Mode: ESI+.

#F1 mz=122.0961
79.0547 <0.093> (C6H7+ loss of C2H5N), 93.0463 <0.178>, 105.0685 <1.000> (C8H9+ loss of NH3), 106.0492 <0.069>, 114.9757 <0.073>, 122.0964 <0.510> (precursor)
Interpretation: Ion formula C8H12N+; adduct and structure open. Eluted at 4.2 min.

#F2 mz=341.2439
79.0521 <0.062>, 83.0845 <0.062> (C6H11+), 87.0545 <0.315> (C3H7N2O+), 88.0387 <0.755> (C3H6NO2+), 89.0385 <0.044> (C7H5+), 95.0815 <0.036>, 97.0994 <0.043> (C7H13+), 107.0854 <0.051> (C8H11+), 109.1020 <0.090> (C8H13+), 110.0705 <0.046>, 125.0998 <0.044>, 133.0597 <1.000> (C4H9N2O3+), 135.1158 <0.061> (C10H15+), 209.1941 <0.062>, 278.2068 <0.044>, 296.2276 <0.107>, 324.2183 <0.304> (C18H30NO4+ loss of NH3), 341.2464 <0.077> (precursor)
Interpretation: Ion C18H33N2O4+, likely [M+H]+ of C18H32N2O4; structure open. Class: Carboxylic acids and derivatives. Eluted at 4.0 min.

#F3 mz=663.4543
147.1162 <0.049>, 153.0703 <0.038>, 251.0478 <0.186>, 307.1077 <0.059>, 327.0780 <0.422>, 328.0738 <0.046>, 383.1396 <0.328> (C22H24O4P+), 384.1420 <0.099>, 439.2025 <0.571> (C26H32O4P+), 440.2070 <0.145>, 495.2659 <0.640> (C30H40O4P+ loss of C12H24), 496.2646 <0.193>, 551.3276 <0.295> (C34H48O4P+ loss of C8H16), 552.3307 <0.126>, 607.3913 <1.000> (C38H56O4P+ loss of C4H8), 608.3939 <0.361>, 609.3984 <0.062>, 663.4532 <0.879>
Interpretation: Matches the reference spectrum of Tris(2,4-di-tert-butylphenyl)phosphate. Formula C42H63O4P, ion [M+H]+, structure CC(C)(C)c1ccc(OP(=O)(Oc2ccc(C(C)(C)C)cc2C(C)(C)C)Oc2ccc(C(C)(C)C)cc2C(C)(C)C)c(C(C)(C)C)c1. Class: Organic phosphoric acids and derivatives. Eluted at 9.5 min.

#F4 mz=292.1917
103.0534 <0.043> (C8H7+ loss of C9H19NO3), 120.0806 <0.957> (C8H10N+ loss of C9H16O3), 121.0832 <0.085>, 127.1107 <0.096> (C8H15O+ loss of C9H11NO2), 149.0585 <0.057> (C9H9O2+ loss of C8H17NO), 166.0860 <1.000> (C9H12NO2+ loss of C8H14O), 167.0894 <0.141>
Interpretation: C17H25NO3, [M+H]+: Phe-C8:0 or an isomer (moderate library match). CCCCCCCC(=O)NC(Cc1ccccc1)C(=O)O. Eluted at 3.8 min.

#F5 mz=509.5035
253.2641 <0.174> (C16H33N2+), 254.2486 <0.880> (C16H32NO+), 255.2518 <0.066>, 256.2654 <0.058> (C16H34NO+), 271.2736 <0.787> (C16H35N2O+), 272.2822 <0.149>, 281.2974 <0.254> (C18H37N2+), 282.2794 <1.000> (C18H36NO+), 283.2841 <0.144>, 299.3060 <0.581> (C18H39N2O+), 300.3092 <0.113>, 310.3142 <0.080>, 327.2018 <0.041>, 327.3431 <0.047>, 363.2579 <0.042>, 491.4857 <0.092>, 507.4429 <0.041>, 509.5075 <0.632> (precursor)
Interpretation: Ion C32H65N2O2+, likely [M+H]+ of C32H64N2O2; structure open. Class: Fatty Acyls. Eluted at 9.3 min.
Structure candidates for C32H64N2O2 [M+H]+, most likely first: 0.50 N-[2-(tetradecanoylamino)ethyl]hexadecanamide, CCCCCCCCCCCCCCCC(=O)NCCNC(=O)CCCCCCCCCCCCC; 0.50 not listed

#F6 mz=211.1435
86.0948 <0.196> (C5H12N+ loss of C6H7NO2), 87.0978 <0.025>, 98.0594 <0.140> (C5H8NO+ loss of C6H11NO), 99.0642 <0.029>, 99.0857 <0.022>, 113.0696 <0.021> (C5H9N2O+ loss of C6H10O), 114.0526 <0.021>, 114.0914 <0.035> (C6H12NO+ loss of C5H7NO), 120.0667 <0.024>, 125.0692 <0.021> (C6H9N2O+ loss of C5H10O), 139.1287 <0.021>, 140.1409 <0.043>, 152.0643 <0.033>, 154.0720 <0.059>, 183.1523 <0.049>, 184.1462 <0.023>, 194.1110 <0.040>, 211.1444 <1.000> (precursor)
Interpretation: Ion formula C11H19N2O2+; adduct and structure open. Class: Carboxylic acids and derivatives. Eluted at 7.2 min.
Structure candidates for C11H18N2O2 [M+H]+, most likely first: 0.35 Cyclo(proline-leucine), CC(C)CC1NC(=O)C2CCCN2C1=O; 0.04 CCCCC1NC(=O)C2CCCN2C1=O; 0.61 not listed

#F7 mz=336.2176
85.0997 <0.061> (C6H13+), 96.0886 <0.031>, 119.0466 <0.192>, 123.0435 <0.257> (C7H7O2+), 129.1003 <0.031>, 136.0757 <1.000> (C8H10NO+), 137.0821 <0.104>, 147.0436 <0.115> (C9H7O2+ loss of C10H23NO2), 149.0169 <0.037>, 155.0064 <0.041>, 155.1432 <0.142> (C10H19O+ loss of C9H11NO3), 161.1212 <0.038>, 165.0552 <0.321> (C9H9O3+ loss of C10H21NO), 182.0805 <0.969> (C9H12NO3+ loss of C10H18O), 183.0869 <0.116>
Interpretation: C19H29NO4, [M+H]+: C10:0 N-Acyl Tyrosine or an isomer (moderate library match). CCCCCCCCCC(=O)NC(Cc1ccc(O)cc1)C(=O)O. Eluted at 3.7 min.

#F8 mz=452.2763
119.8954 <0.134>, 163.1074 <0.121>, 176.1258 <0.151>, 197.0125 <0.169>, 200.0143 <0.139>, 210.8989 <0.125>, 211.1457 <0.316> (C9H24O3P+), 237.1604 <0.121> (C11H26O3P+), 251.1721 <0.117>, 280.2640 <0.117> (C18H34NO+ loss of C3H9O6P), 307.1068 <0.143>, 311.2572 <1.000> (C19H35O3+ loss of C2H8NO4P), 312.2625 <0.160>, 317.1183 <0.130>, 356.6531 <0.143>, 361.6891 <0.121>, 395.0855 <0.165>, 405.2408 <0.139> (C20H38O6P+ loss of CH5NO)
Interpretation: Level 3: LPE 16:1 | C21H42NO7P | [M+H]+. Eluted at 4.3 min.

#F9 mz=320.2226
85.0968 <0.032>, 95.0836 <0.037>, 120.0808 <1.000> (C8H10N+ phenylalanine immonium), 166.0862 <0.980> (C9H12NO2+ from *NC(Cc1ccccc1)C(=O)O), 167.0875 <0.122>
Interpretation: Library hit: Phe-C10:0; C19H29NO3; [M+H]+; CCCCCCCCCC(=O)NC(Cc1ccccc1)C(=O)O. Eluted at 4.5 min.

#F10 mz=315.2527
79.0522 <0.036>, 81.0683 <0.089> (C6H9+), 93.0693 <0.101> (C7H9+), 95.0844 <0.072>, 97.0632 <0.064> (C6H9O+), 97.1000 <0.081> (C7H13+), 111.1156 <0.052> (C8H15+), 121.1004 <0.299> (C9H13+ loss of C9H22O4), 139.1113 <0.547> (C9H15O+ loss of C9H20O3), 140.1134 <0.036>, 149.0962 <0.083> (C10H13O+ loss of C8H22O3), 157.1212 <0.156> (C9H17O2+ from *CCCCC(=O)OCCCC), 167.1074 <0.083> (C10H15O2+ loss of C8H20O2), 185.1165 <0.181> (C10H17O3+ loss of C8H18O), 203.1272 <1.000> (C10H19O4+ loss of C8H16), 204.1307 <0.120>, 259.1898 <0.479> (C14H27O4+ from *OC(=O)CCCCCCCCC(=O)OCCCC), 260.1934 <0.094>
Interpretation: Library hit: Dibutyl sebacate; C18H34O4; [M+H]+; CCCCOC(=O)CCCCCCCCC(=O)OCCCC. Eluted at 6.3 min.

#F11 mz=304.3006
80.9485 <0.028>, 90.9741 <0.044>, 91.0532 <0.281> (C7H7+), 92.0627 <0.053>, 160.0788 <0.028>, 170.9609 <0.042>, 198.1145 <0.038>, 212.1250 <0.028>, 212.2379 <0.133> (C14H30N+ loss of C7H8), 213.2361 <0.032>, 221.1080 <0.037>, 233.1291 <0.029>, 244.0934 <0.028>, 257.1264 <0.034>, 261.1821 <0.028>, 302.2273 <0.037>, 302.3112 <0.037>, 304.3011 <1.000> (precursor)
Interpretation: Ion formula C21H38N+; adduct and structure open. Class: Benzene and substituted derivatives. Eluted at 10.0 min.

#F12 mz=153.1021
94.0267 <0.101>, 110.0597 <0.258> (C6H8NO+ loss of C2H5N), 111.0557 <0.120> (C5H7N2O+ loss of C3H6), 123.0891 <0.083>, 125.0716 <0.111> (C6H9N2O+ loss of C2H4), 136.0760 <0.055> (C8H10NO+ loss of NH3), 153.1037 <1.000> (precursor)
Interpretation: Ion C8H13N2O+, likely [M+H]+ of C8H12N2O; structure open. Eluted at 6.2 min.
Structure candidates for C8H12N2O [M+H]+, most likely first: 0.12 4-(2-aminoethoxy)aniline, NCCOc1ccc(N)cc1; 0.88 not listed

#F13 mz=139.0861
96.0680 <0.042>, 108.0561 <0.037>, 108.9534 <0.023>, 109.0745 <0.204> (C6H9N2+ loss of CH2O), 111.0886 <0.026>, 119.0588 <0.020>, 121.0753 <0.393> (C7H9N2+ loss of H2O), 121.1472 <0.019>, 139.0865 <1.000> (precursor)
Interpretation: Ion C7H11N2O+, likely [M+H]+ of C7H10N2O; structure open. Eluted at 3.9 min.
Structure candidates for C7H10N2O [M+H]+, most likely first: 0.23 2-(3-methylpyrazin-2-yl)ethanol, Cc1nccnc1CCO; 0.21 2-(6-methylpyrazin-2-yl)ethanol, Cc1cncc(CCO)n1; 0.05 2-(5-methylpyrazin-2-yl)ethanol, Cc1cnc(CCO)cn1; 0.03 3-(2-methyl-1H-imidazol-5-yl)prop-2-en-1-ol, Cc1ncc(C=CCO)[nH]1; 0.48 not listed

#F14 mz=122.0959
79.0132 <0.124>, 79.0536 <0.050> (C6H7+ loss of C2H5N), 99.0315 <0.093>, 99.9489 <0.075>, 103.0525 <0.096>, 105.0685 <1.000> (C8H9+ loss of NH3), 122.0959 <0.242> (precursor)
Interpretation: Ion formula C8H12N+; adduct and structure open. Eluted at 11.3 min.

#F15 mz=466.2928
85.0632 <0.105> (C5H9O+), 135.1151 <0.090> (C10H15+), 142.0311 <0.096>, 155.0103 <0.099> (C3H8O5P+), 201.0146 <0.099> (C4H10O7P+), 206.0808 <0.093> (C11H12NO3+), 211.1464 <0.133>, 212.0170 <0.090>, 216.0775 <0.090> (C9H15NO3P+), 248.1006 <0.108>, 294.2798 <0.164> (C19H36NO+ loss of C3H9O6P), 294.3075 <0.118>, 325.2759 <1.000> (C20H37O3+ loss of C2H8NO4P), 325.9959 <0.102>, 326.2752 <0.214>, 380.0139 <0.099>, 407.6844 <0.102>, 466.2954 <0.155> (precursor)
Interpretation: lysophosphatidylethanolamine; LPE 17:1; C22H44NO7P; [M+H]+. Double-bond position and branching are not determined. Eluted at 4.6 min.

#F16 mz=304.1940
85.1026 <0.049> (C6H13+), 102.0555 <0.044> (C4H8NO2+), 104.0526 <0.276> (C4H10NS+), 133.0322 <0.219> (C5H9O2S+ loss of C10H21NO), 150.0580 <1.000> (C5H12NO2S+ loss of C10H18O), 151.0574 <0.058>, 155.1425 <0.112> (C10H19O+ loss of C5H11NO2S), 180.1728 <0.031> (C12H22N+ loss of C3H8O3S), 256.1916 <0.151> (C14H26NO3+ loss of CH4S), 257.2108 <0.047>, 258.1875 <0.071> (C14H28NOS+ loss of CH2O2), 304.1927 <0.032> (precursor)
Interpretation: Level 3: C15H29NO3S | [M+H]+ | CCCCCCCCCC(=O)NC(CCSC)C(=O)O or isomer. Eluted at 4.1 min.

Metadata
Source: Escherichia coli
Mass spectrometer: maXis 4G
Extract: solid-phase extraction, methanol eluate
Material: culture supernatant
Medium: tryptic soy broth
Study: AMG Bloom Attack
